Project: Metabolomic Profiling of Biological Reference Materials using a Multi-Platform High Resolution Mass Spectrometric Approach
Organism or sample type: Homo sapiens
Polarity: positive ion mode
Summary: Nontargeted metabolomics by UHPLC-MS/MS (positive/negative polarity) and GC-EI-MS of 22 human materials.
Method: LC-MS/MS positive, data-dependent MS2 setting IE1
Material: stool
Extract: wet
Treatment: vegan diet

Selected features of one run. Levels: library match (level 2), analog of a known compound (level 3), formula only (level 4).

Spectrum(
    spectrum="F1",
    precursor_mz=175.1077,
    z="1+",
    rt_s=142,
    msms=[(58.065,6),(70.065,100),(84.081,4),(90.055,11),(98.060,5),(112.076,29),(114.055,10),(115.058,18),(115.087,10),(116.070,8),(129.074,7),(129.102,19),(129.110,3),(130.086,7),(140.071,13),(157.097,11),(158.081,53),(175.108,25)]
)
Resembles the [M+H]+ spectrum of Citrulline (NC(=O)NCCCC(N)C(=O)O, m/z 176.1030); the precursor differs by +CH -N. So [M+H]+ of C7H14N2O3. Treat the relationship as a lead only.
Fragment ions: 70.065: C4H8N+ | 112.076: C6H10NO+ loss of CH5NO2 | 114.055: C5H8NO2+ loss of C2H7NO | 115.087: C5H11N2O+ loss of C2H4O2 | 116.070: C5H10NO2+ loss of C2H5NO | 129.102: C6H13N2O+ loss of CH2O2 | 140.071: C7H10NO2+ loss of H2O + NH3 | 158.081: C7H12NO3+ loss of NH3 | 175.108: C7H15N2O3+ (precursor)

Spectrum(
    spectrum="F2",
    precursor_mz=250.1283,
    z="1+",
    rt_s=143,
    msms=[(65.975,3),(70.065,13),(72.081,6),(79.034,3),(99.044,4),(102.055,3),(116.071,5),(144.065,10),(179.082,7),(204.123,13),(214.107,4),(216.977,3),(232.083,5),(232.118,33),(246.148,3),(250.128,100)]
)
Likely formula C10H19NO6 ([M+H]+, ion C10H20NO6+).
Fragment ions: 70.065: C4H8N+ | 72.081: C4H10N+ | 99.044: C5H7O2+ | 102.055: C4H8NO2+ | 116.071: C5H10NO2+ | 144.065: C6H10NO3+ | 204.123: C9H18NO4+ loss of CH2O2 | 214.107: C10H16NO4+ loss of 2 H2O | 232.118: C10H18NO5+ loss of H2O | 250.128: C10H20NO6+ (precursor)
Candidates for C10H19NO6 [M+H]+, with the chance of each: CCCC(=O)NC1C(O)OC(CO)C(O)C1O 0.18 | other 0.82

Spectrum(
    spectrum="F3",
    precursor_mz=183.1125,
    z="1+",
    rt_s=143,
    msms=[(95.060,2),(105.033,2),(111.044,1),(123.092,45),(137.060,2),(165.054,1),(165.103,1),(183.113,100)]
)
Ion formula C9H15N2O2+; adduct and structure open.
Fragment ions: 105.033: C7H5O+ loss of C2H10N2O | 123.092: C7H11N2+ loss of C2H4O2 | 183.113: C9H15N2O2+ (precursor)

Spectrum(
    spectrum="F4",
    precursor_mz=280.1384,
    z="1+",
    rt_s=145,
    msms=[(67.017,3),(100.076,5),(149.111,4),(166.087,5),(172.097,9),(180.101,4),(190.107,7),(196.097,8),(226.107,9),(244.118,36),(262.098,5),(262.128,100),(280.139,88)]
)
Likely formula C11H21NO7 ([M+H]+, ion C11H22NO7+). Likely class: Carboxylic acids and derivatives.
Fragment ions: 100.076: C5H10NO+ | 166.087: C9H12NO2+ | 172.097: C8H14NO3+ | 190.107: C8H16NO4+ loss of C3H6O3 | 196.097: C10H14NO3+ loss of CH8O4 | 226.107: C11H16NO4+ loss of 3 H2O | 244.118: C11H18NO5+ loss of 2 H2O | 262.128: C11H20NO6+ loss of H2O | 280.139: C11H22NO7+ (precursor)
Candidates for C11H21NO7 [M+H]+, with the chance of each: CC(C)C(NCC(=O)C(O)C(O)C(O)CO)C(=O)O 0.10 | N-(1-Deoxy-1-fructosyl)valine, CC(C)C(NCC1(O)OC(CO)C(O)C1O)C(=O)O 0.08 | N-(1-deoxy-fructopyranos-1-yl)-valine betaine, CC(C)C(NCC1(O)OCC(O)C(O)C1O)C(=O)O 0.08 | other 0.74

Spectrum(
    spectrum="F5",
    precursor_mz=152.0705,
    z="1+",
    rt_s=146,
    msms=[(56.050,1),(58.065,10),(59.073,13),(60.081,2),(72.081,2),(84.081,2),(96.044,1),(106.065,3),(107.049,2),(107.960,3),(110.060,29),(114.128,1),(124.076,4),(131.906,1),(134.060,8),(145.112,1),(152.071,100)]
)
Ion formula C8H10NO2+; adduct and structure open.
Fragment ions: 96.044: C5H6NO+ loss of C3H4O | 106.065: C7H8N+ loss of CH2O2 | 107.049: C7H7O+ loss of CH3NO | 110.060: C6H8NO+ loss of C2H2O | 124.076: C7H10NO+ loss of CO | 134.060: C8H8NO+ loss of H2O | 152.071: C8H10NO2+ (precursor)

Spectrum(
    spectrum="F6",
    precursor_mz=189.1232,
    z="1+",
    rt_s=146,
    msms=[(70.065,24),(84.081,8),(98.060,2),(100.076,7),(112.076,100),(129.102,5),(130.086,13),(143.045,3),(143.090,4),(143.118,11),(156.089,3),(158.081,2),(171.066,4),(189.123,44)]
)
Likely formula C8H16N2O3 ([M+H]+, ion C8H17N2O3+).
Fragment ions: 70.065: C4H8N+ | 84.081: C5H10N+ | 100.076: C5H10NO+ loss of C3H7NO2 | 112.076: C6H10NO+ loss of C2H7NO2 | 129.102: C6H13N2O+ loss of C2H4O2 | 130.086: C6H12NO2+ loss of C2H5NO | 143.118: C7H15N2O+ loss of CH2O2 | 189.123: C8H17N2O3+ (precursor)
Candidates for C8H16N2O3 [M+H]+, with the chance of each: CC(=O)NCCCC(N)CC(=O)O 0.30 | N-alpha-acetyllysine, CC(=O)NC(CCCCN)C(=O)O 0.11 | other 0.59

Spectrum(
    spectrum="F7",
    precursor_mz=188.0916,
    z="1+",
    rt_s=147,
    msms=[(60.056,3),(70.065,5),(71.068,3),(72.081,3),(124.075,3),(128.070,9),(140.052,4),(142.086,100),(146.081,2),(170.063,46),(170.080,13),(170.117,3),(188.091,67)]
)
Likely formula C8H13NO4 ([M+H]+, ion C8H14NO4+). Likely class: Carboxylic acids and derivatives.
Fragment ions: 70.065: C4H8N+ | 128.070: C6H10NO2+ loss of C2H4O2 | 142.086: C7H12NO2+ loss of CH2O2 | 188.091: C8H14NO4+ (precursor)

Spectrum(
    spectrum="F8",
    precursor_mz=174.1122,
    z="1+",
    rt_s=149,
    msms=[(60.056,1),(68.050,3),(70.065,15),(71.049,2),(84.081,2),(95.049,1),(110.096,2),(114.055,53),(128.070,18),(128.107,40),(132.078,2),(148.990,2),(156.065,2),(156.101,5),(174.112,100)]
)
Likely formula C8H15NO3 ([M+H]+, ion C8H16NO3+).
Fragment ions: 68.050: C4H6N+ | 70.065: C4H8N+ | 110.096: C7H12N+ loss of CH2O2 + H2O | 114.055: C5H8NO2+ loss of C3H8O | 128.070: C6H10NO2+ loss of C2H6O | 128.107: C7H14NO+ loss of CH2O2 | 156.101: C8H14NO2+ loss of H2O | 174.112: C8H16NO3+ (precursor)

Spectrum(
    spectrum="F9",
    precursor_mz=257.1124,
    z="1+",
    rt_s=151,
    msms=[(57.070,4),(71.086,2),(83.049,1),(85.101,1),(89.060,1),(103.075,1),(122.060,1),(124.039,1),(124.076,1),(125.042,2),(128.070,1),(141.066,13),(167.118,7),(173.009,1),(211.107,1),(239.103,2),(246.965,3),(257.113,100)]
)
Ion formula C11H17N2O5+; adduct and structure open.
Fragment ions: 57.070: C4H9+ | 71.086: C5H11+ | 83.049: C5H7O+ | 85.101: C6H13+ | 89.060: C4H9O2+ | 103.075: C5H11O2+ | 122.060: C7H8NO+ | 124.039: C6H6NO2+ | 124.076: C7H10NO+ | 128.070: C6H10NO2+ | 141.066: C6H9N2O2+ | 167.118: C9H15N2O+ loss of C2H2O4 | 211.107: C10H15N2O3+ loss of CH2O2 | 239.103: C11H15N2O4+ loss of H2O | 257.113: C11H17N2O5+ (precursor)

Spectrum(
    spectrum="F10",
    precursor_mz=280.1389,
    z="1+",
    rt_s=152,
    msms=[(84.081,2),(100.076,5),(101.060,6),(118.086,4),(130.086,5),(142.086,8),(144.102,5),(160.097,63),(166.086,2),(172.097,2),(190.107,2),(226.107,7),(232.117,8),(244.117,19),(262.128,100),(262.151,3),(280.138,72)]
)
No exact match. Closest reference: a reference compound, CCCNC(C=O)C(O)C(O)C(O)CO ([M+H]+ 222.1336), shifted by +58.0055 (+C2H2O2). Formula C11H21NO7, [M+H]+. The link is tentative.
Fragment ions: 100.076: C5H10NO+ | 118.086: C5H12NO2+ | 130.086: C6H12NO2+ | 144.102: C7H14NO2+ | 160.097: C7H14NO3+ | 172.097: C8H14NO3+ | 190.107: C8H16NO4+ loss of C3H6O3 | 226.107: C11H16NO4+ loss of 3 H2O | 244.117: C11H18NO5+ loss of 2 H2O | 262.128: C11H20NO6+ loss of H2O | 280.138: C11H22NO7+ (precursor)

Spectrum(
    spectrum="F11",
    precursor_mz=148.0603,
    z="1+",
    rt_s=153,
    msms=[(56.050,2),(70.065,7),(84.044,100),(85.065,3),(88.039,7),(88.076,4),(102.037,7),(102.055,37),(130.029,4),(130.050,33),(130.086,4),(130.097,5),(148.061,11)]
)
Putatively glutamic acid (C5H9NO4, [M+H]+): O=C(O)C(N)CCC(=O)O.
Fragment ions: 56.050: C3H6N+ loss of C2H4O4 | 84.044: C4H6NO+ loss of CH2O2 + H2O | 102.055: C4H8NO2+ loss of CH2O2 | 130.050: C5H8NO3+ loss of H2O | 148.061: C5H10NO4+ (precursor)

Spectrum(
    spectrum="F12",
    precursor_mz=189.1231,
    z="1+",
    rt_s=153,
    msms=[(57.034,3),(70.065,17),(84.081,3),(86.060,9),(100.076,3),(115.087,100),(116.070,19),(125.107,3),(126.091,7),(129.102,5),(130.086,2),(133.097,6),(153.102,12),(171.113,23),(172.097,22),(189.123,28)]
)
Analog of 3-hydroxybutyroyl ornithine (CC(O)CC(=O)NC(CCCN)C(=O)O); mass difference -30.0106, -CH2O. Likely C8H16N2O3, observed as [M+H]+. Treat the relationship as a lead only.
Fragment ions: 57.034: C3H5O+ | 70.065: C4H8N+ | 86.060: C4H8NO+ | 115.087: C5H11N2O+ loss of C3H6O2 | 116.070: C5H10NO2+ loss of C3H7NO | 126.091: C7H12NO+ loss of CH5NO2 | 133.097: C5H13N2O2+ loss of C3H4O | 153.102: C8H13N2O+ loss of 2 H2O | 171.113: C8H15N2O2+ loss of H2O | 172.097: C8H14NO3+ loss of NH3 | 189.123: C8H17N2O3+ (precursor)

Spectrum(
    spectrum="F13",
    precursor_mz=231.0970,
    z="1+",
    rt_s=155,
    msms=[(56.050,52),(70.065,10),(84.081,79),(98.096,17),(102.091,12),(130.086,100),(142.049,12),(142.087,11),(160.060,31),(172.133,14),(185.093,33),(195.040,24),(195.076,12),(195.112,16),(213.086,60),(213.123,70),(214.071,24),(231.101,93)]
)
Ion formula C9H15N2O5+; adduct and structure open. Likely class: Carboxylic acids and derivatives.
Fragment ions: 56.050: C3H6N+ | 70.065: C4H8N+ | 84.081: C5H10N+ | 98.096: C6H12N+ | 102.091: C5H12NO+ | 130.086: C6H12NO2+ | 142.049: C6H8NO3+ loss of C3H7NO2 | 142.087: C7H12NO2+ loss of C2H3NO3 | 160.060: C6H10NO4+ loss of C3H5NO | 185.093: C8H13N2O3+ loss of CH2O2 | 195.076: C9H11N2O3+ loss of 2 H2O | 213.086: C9H13N2O4+ loss of H2O | 214.071: C9H12NO5+ loss of NH3

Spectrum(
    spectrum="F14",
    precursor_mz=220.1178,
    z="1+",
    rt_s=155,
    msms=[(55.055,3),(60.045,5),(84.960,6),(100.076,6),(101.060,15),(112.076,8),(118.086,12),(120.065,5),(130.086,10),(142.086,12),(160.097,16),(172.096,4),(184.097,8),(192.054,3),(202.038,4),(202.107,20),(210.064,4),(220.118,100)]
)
Likely formula C9H17NO5 ([M+H]+, ion C9H18NO5+).
Fragment ions: 55.055: C4H7+ | 60.045: C2H6NO+ | 100.076: C5H10NO+ | 101.060: C5H9O2+ | 112.076: C6H10NO+ | 118.086: C5H12NO2+ | 120.065: C4H10NO3+ | 130.086: C6H12NO2+ loss of C3H6O3 | 142.086: C7H12NO2+ loss of C2H6O3 | 160.097: C7H14NO3+ loss of C2H4O2 | 172.096: C8H14NO3+ loss of CH4O2 | 184.097: C9H14NO3+ loss of 2 H2O | 202.107: C9H16NO4+ loss of H2O | 220.118: C9H18NO5+ (precursor)

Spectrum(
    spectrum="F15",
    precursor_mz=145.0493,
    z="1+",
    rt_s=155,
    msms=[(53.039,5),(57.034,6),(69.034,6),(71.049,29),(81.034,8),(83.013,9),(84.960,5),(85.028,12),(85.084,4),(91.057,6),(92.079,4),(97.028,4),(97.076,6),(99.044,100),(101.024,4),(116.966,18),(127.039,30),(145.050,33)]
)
Ion formula C6H9O4+; adduct and structure open.
Fragment ions: 53.039: C4H5+ loss of C2H4O4 | 57.034: C3H5O+ loss of C3H4O3 | 69.034: C4H5O+ loss of C2H4O3 | 71.049: C4H7O+ loss of C2H2O3 | 81.034: C5H5O+ loss of CH2O2 + H2O | 83.013: C4H3O2+ loss of C2H6O2 | 85.028: C4H5O2+ loss of C2H4O2 | 97.028: C5H5O2+ loss of CH4O2 | 99.044: C5H7O2+ loss of CH2O2 | 101.024: C4H5O3+ loss of C2H4O | 127.039: C6H7O3+ loss of H2O | 145.050: C6H9O4+ (precursor)

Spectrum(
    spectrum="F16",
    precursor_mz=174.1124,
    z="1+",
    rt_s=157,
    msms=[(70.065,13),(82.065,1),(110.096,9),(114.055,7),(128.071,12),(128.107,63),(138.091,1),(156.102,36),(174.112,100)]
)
Likely formula C8H15NO3 ([M+H]+, ion C8H16NO3+).
Fragment ions: 70.065: C4H8N+ | 110.096: C7H12N+ loss of CH2O2 + H2O | 114.055: C5H8NO2+ loss of C3H8O | 128.071: C6H10NO2+ loss of C2H6O | 128.107: C7H14NO+ loss of CH2O2 | 156.102: C8H14NO2+ loss of H2O | 174.112: C8H16NO3+ (precursor)

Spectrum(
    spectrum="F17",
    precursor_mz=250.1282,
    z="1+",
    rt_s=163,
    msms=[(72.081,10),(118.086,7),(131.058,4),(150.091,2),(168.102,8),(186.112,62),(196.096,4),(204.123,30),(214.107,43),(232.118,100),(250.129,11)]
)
Likely formula C10H19NO6 ([M+H]+, ion C10H20NO6+). Likely class: Carboxylic acids and derivatives.
Fragment ions: 72.081: C4H10N+ | 118.086: C5H12NO2+ | 168.102: C9H14NO2+ loss of CH6O4 | 186.112: C9H16NO3+ loss of CH2O2 + H2O | 204.123: C9H18NO4+ loss of CH2O2 | 214.107: C10H16NO4+ loss of 2 H2O | 232.118: C10H18NO5+ loss of H2O | 250.129: C10H20NO6+ (precursor)
Candidates for C10H19NO6 [M+H]+, with the chance of each: CC(C)C(NCC1(O)OCC(O)C1O)C(=O)O (in silico) 0.14 | CC(C)C(NCC(=O)C(O)C(O)CO)C(=O)O 0.13 | O=C(O)CCCCNCC1(O)OCC(O)C1O 0.04 | other 0.69

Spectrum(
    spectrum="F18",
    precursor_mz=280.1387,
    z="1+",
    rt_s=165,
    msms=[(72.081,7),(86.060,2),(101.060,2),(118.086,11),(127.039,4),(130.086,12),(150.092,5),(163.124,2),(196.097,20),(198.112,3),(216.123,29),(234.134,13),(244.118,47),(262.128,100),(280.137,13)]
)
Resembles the [M+H]+ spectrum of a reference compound (CC(C)CC(NC(C=O)C(O)C(O)C(O)CO)C(=O)O, m/z 294.1547); the precursor differs by -CH2. Likely C11H21NO7, observed as [M+H]+. Treat the relationship as a lead only.
Fragment ions: 72.081: C4H10N+ | 118.086: C5H12NO2+ | 127.039: C6H7O3+ | 150.092: C9H12NO+ | 196.097: C10H14NO3+ loss of CH8O4 | 198.112: C10H16NO3+ loss of CH6O4 | 216.123: C10H18NO4+ loss of CH2O2 + H2O | 234.134: C10H20NO5+ loss of CH2O2 | 244.118: C11H18NO5+ loss of 2 H2O | 262.128: C11H20NO6+ loss of H2O | 280.137: C11H22NO7+ (precursor)

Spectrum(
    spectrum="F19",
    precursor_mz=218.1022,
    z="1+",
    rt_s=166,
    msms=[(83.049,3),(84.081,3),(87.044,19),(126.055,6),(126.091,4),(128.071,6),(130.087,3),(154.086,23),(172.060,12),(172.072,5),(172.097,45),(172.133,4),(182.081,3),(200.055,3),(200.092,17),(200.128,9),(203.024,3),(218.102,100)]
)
Ion formula C9H16NO5+; adduct and structure open. Likely class: Carboxylic acids and derivatives.
Fragment ions: 83.049: C5H7O+ | 84.081: C5H10N+ | 87.044: C4H7O2+ | 126.055: C6H8NO2+ loss of C3H8O3 | 126.091: C7H12NO+ loss of C2H4O4 | 128.071: C6H10NO2+ loss of C3H6O3 | 130.087: C6H12NO2+ loss of C3H4O3 | 154.086: C8H12NO2+ loss of CH2O2 + H2O | 172.060: C7H10NO4+ loss of C2H6O | 172.097: C8H14NO3+ loss of CH2O2 | 182.081: C9H12NO3+ loss of 2 H2O | 200.092: C9H14NO4+ loss of H2O | 218.102: C9H16NO5+ (precursor)

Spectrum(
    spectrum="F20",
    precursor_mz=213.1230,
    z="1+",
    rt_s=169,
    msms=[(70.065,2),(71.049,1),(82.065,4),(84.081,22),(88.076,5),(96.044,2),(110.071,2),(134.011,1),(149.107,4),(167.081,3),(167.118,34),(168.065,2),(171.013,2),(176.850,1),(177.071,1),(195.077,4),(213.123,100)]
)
Likely formula C10H16N2O3 ([M+H]+, ion C10H17N2O3+).
Fragment ions: 70.065: C4H8N+ | 82.065: C5H8N+ | 84.081: C5H10N+ | 88.076: C4H10NO+ | 96.044: C5H6NO+ | 149.107: C9H13N2+ loss of CH2O2 + H2O | 167.081: C8H11N2O2+ loss of C2H6O | 167.118: C9H15N2O+ loss of CH2O2 | 168.065: C8H10NO3+ loss of C2H7N | 213.123: C10H17N2O3+ (precursor)

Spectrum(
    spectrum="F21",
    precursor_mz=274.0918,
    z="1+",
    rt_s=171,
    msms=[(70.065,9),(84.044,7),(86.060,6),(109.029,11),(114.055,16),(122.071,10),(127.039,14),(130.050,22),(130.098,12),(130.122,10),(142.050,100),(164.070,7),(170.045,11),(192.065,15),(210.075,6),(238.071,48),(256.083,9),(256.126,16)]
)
Tentative composition C11H16NO7+.
Fragment ions: 70.065: C4H8N+ | 84.044: C4H6NO+ | 86.060: C4H8NO+ | 109.029: C6H5O2+ | 114.055: C5H8NO2+ | 127.039: C6H7O3+ | 130.050: C5H8NO3+ | 142.050: C6H8NO3+ | 170.045: C7H8NO4+ | 192.065: C10H10NO3+ loss of CH6O4 | 210.075: C10H12NO4+ loss of CH2O2 + H2O | 238.071: C11H12NO5+ loss of 2 H2O

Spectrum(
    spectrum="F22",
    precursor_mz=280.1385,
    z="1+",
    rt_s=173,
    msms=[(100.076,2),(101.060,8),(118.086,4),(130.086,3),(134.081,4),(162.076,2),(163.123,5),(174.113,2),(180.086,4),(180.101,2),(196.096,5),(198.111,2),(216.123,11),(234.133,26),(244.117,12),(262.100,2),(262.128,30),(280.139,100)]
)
Likely formula C11H21NO7 ([M+H]+, ion C11H22NO7+). Likely class: Carboxylic acids and derivatives.
Fragment ions: 100.076: C5H10NO+ | 101.060: C5H9O2+ | 118.086: C5H12NO2+ | 130.086: C6H12NO2+ | 134.081: C5H12NO3+ | 162.076: C6H12NO4+ | 174.113: C8H16NO3+ | 180.086: C6H14NO5+ | 180.101: C10H14NO2+ | 196.096: C10H14NO3+ loss of CH8O4 | 198.111: C10H16NO3+ loss of CH6O4 | 216.123: C10H18NO4+ loss of CH2O2 + H2O | 234.133: C10H20NO5+ loss of CH2O2 | 244.117: C11H18NO5+ loss of 2 H2O | 262.128: C11H20NO6+ loss of H2O | 280.139: C11H22NO7+ (precursor)

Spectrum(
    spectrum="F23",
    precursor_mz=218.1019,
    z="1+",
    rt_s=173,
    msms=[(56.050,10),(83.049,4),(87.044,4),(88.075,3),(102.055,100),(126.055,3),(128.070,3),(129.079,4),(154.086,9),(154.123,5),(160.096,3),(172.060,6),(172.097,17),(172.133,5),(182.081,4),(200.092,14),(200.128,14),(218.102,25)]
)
Level 3: related to the [M+H]+ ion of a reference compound, CCNC(CC(=O)O)C(=O)O, with +C3H4O (+56.0262 Da). Ion C9H16NO5+, neutral C9H15NO5. The formula is firmer than the structure.
Fragment ions: 56.050: C3H6N+ | 102.055: C4H8NO2+ | 154.086: C8H12NO2+ loss of CH2O2 + H2O | 172.097: C8H14NO3+ loss of CH2O2 | 200.092: C9H14NO4+ loss of H2O | 218.102: C9H16NO5+ (precursor)

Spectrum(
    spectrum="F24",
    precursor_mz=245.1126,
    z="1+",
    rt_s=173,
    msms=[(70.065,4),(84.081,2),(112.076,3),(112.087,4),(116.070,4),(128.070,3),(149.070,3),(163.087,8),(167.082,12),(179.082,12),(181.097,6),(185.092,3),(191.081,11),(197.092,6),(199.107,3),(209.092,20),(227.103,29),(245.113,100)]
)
Ion formula C10H17N2O5+; adduct and structure open.
Fragment ions: 70.065: C4H8N+ | 84.081: C5H10N+ | 112.076: C6H10NO+ | 116.070: C5H10NO2+ | 128.070: C6H10NO2+ | 149.070: C8H9N2O+ loss of C2H8O4 | 163.087: C9H11N2O+ loss of CH6O4 | 167.082: C8H11N2O2+ loss of C2H6O3 | 179.082: C9H11N2O2+ loss of CH6O3 | 181.097: C9H13N2O2+ loss of CH2O2 + H2O | 185.092: C8H13N2O3+ loss of C2H4O2 | 191.081: C10H11N2O2+ loss of 3 H2O | 197.092: C9H13N2O3+ loss of CH4O2 | 199.107: C9H15N2O3+ loss of CH2O2 | 209.092: C10H13N2O3+ loss of 2 H2O | 227.103: C10H15N2O4+ loss of H2O | 245.113: C10H17N2O5+ (precursor)
Candidates for C10H16N2O5 [M+H]+, with the chance of each: Glu-Pro, NC(CCC(=O)O)C(=O)N1CCCC1C(=O)O 0.24 | other 0.76

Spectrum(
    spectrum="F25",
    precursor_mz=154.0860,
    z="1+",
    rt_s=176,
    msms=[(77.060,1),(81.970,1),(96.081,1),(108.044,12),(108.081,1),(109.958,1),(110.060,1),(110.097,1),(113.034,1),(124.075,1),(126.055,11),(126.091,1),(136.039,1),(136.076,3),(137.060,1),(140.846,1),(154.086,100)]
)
Ion formula C8H12NO2+; adduct and structure open.
Fragment ions: 77.060: C3H9O2+ loss of C5H3N | 96.081: C6H10N+ loss of C2H2O2 | 108.044: C6H6NO+ loss of C2H6O | 108.081: C7H10N+ loss of CH2O2 | 110.060: C6H8NO+ loss of C2H4O | 110.097: C7H12N+ loss of CO2 | 124.075: C7H10NO+ loss of CH2O | 126.055: C6H8NO2+ loss of C2H4 | 126.091: C7H12NO+ loss of CO | 136.076: C8H10NO+ loss of H2O | 137.060: C8H9O2+ loss of NH3 | 154.086: C8H12NO2+ (precursor)

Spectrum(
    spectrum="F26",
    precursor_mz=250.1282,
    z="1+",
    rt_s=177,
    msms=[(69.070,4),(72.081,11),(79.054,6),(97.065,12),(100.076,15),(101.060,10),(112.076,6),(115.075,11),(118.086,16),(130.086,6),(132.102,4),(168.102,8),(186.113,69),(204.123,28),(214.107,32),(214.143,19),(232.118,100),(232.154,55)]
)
Likely formula C10H19NO6 ([M+H]+, ion C10H20NO6+). Likely class: Carboxylic acids and derivatives.
Fragment ions: 69.070: C5H9+ | 72.081: C4H10N+ | 79.054: C6H7+ | 97.065: C6H9O+ | 100.076: C5H10NO+ | 101.060: C5H9O2+ | 112.076: C6H10NO+ | 115.075: C6H11O2+ | 118.086: C5H12NO2+ | 130.086: C6H12NO2+ | 132.102: C6H14NO2+ | 168.102: C9H14NO2+ loss of CH6O4 | 186.113: C9H16NO3+ loss of CH2O2 + H2O | 204.123: C9H18NO4+ loss of CH2O2 | 214.107: C10H16NO4+ loss of 2 H2O | 232.118: C10H18NO5+ loss of H2O
Candidates for C10H19NO6 [M+H]+, with the chance of each: CC(C)C(NCC1(O)OCC(O)C1O)C(=O)O (in silico) 0.14 | CC(C)C(NCC(=O)C(O)C(O)CO)C(=O)O 0.13 | O=C(O)CCCCNCC1(O)OCC(O)C1O 0.04 | other 0.69

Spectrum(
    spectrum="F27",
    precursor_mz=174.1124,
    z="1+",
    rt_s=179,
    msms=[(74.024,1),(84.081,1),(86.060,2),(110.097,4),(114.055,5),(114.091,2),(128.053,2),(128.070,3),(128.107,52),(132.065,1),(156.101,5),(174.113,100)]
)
Likely formula C8H15NO3 ([M+H]+, ion C8H16NO3+).
Fragment ions: 110.097: C7H12N+ loss of CH2O2 + H2O | 114.055: C5H8NO2+ loss of C3H8O | 128.070: C6H10NO2+ loss of C2H6O | 128.107: C7H14NO+ loss of CH2O2 | 156.101: C8H14NO2+ loss of H2O | 174.113: C8H16NO3+ (precursor)
Candidates for C8H15NO3 [M+H]+, with the chance of each: 3-methyl-2-(2-oxopropylamino)butanoic acid, CC(=O)CNC(C(=O)O)C(C)C 0.14 | N-acetyl-l-leucine, CC(=O)NC(CC(C)C)C(=O)O 0.05 | other 0.81

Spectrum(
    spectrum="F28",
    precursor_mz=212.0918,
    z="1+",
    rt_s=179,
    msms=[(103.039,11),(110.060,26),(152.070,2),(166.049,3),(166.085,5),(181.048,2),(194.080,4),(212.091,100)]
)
Likely formula C10H13NO4 ([M+H]+, ion C10H14NO4+).
Fragment ions: 103.039: C4H7O3+ | 110.060: C6H8NO+ | 152.070: C8H10NO2+ loss of C2H4O2 | 166.049: C8H8NO3+ loss of C2H6O | 166.085: C9H12NO2+ loss of CH2O2 | 181.048: C9H9O4+ loss of CH5N | 194.080: C10H12NO3+ loss of H2O | 212.091: C10H14NO4+ (precursor)

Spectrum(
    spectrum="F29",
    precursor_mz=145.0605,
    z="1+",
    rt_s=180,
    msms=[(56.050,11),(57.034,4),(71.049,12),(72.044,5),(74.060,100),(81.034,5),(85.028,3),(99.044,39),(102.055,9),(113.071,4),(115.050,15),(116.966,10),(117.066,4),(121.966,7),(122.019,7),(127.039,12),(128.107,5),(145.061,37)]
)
Likely formula C5H8N2O3 ([M+H]+, ion C5H9N2O3+).
Fragment ions: 56.050: C3H6N+ loss of C2H3NO3 | 71.049: C4H7O+ loss of CH2N2O2 | 72.044: C3H6NO+ loss of C2H3NO2 | 74.060: C3H8NO+ loss of C2HNO2 | 102.055: C4H8NO2+ loss of HNCO | 115.050: C4H7N2O2+ loss of CH2O | 145.061: C5H9N2O3+ (precursor)
